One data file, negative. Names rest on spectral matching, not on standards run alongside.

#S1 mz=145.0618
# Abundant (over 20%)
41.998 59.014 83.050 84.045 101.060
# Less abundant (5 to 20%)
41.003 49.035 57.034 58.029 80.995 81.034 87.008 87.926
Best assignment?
The ion is C5H9N2O3-. Estimated probability 1.00. Observed at 369 s. Energy setting: 35.
Fragment ions: 41.003: C2HO-; 41.998: CNO-; 57.034: C3H5O- (C2H4N2O2 lost); 58.029: C2H4NO- (C3H5NO2 lost); 59.014: C2H3O2- (C3H6N2O lost); 84.045: C4H6NO- (CH3NO2 lost); 87.008: C3H3O3- (C2H6N2 lost)

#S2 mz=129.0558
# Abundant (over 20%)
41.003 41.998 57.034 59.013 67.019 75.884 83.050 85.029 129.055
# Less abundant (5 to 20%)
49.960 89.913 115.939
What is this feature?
The ion is C6H9O3-. Estimated probability 1.00. Observed at 378 s. Energy setting: 35.
Fragment ions: 41.003: C2HO- (C4H8O2 lost); 57.034: C3H5O- (C3H4O2 lost); 59.013: C2H3O2- (C4H6O lost); 67.019: C4H3O- (C2H6O2 lost); 83.050: C5H7O- (CH2O2 lost); 85.029: C4H5O2- (C2H4O lost); 129.055: C6H9O3- precursor

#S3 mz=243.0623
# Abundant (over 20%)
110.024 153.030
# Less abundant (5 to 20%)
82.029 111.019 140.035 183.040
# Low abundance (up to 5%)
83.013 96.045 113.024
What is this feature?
Putatively Pseudouridine (C9H12N2O6, [M-H]-): OCC1OC(c2cnc(O)nc2O)C(O)C1O. (Nucleosides, nucleotides, and analogues / Nucleoside and nucleotide analogues). Observed at 379 s. Energy setting: 35.
Fragment ions: 82.029: C4H4NO-; 83.013: C4H3O2-; 96.045: C5H6NO-; 110.024: C5H4NO2-; 111.019: C4H3N2O2-; 140.035: C6H6NO3-; 153.030: C6H5N2O3- (C3H6O3 lost); 183.040: C7H7N2O4- (C2H4O2 lost)

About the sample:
Organism: Homo sapiens
Instrument: Thermo Orbitrap Fusion Lumos Tribrid
Run details: treatment: CD19 CAR T cell therapy; method: HILIC negative; material: bone marrow serum; time: day 28 after CAR T infusion; clinical group: leukemia, short-term responder to CD19 CAR T therapy; outcome: Short term responders
Study: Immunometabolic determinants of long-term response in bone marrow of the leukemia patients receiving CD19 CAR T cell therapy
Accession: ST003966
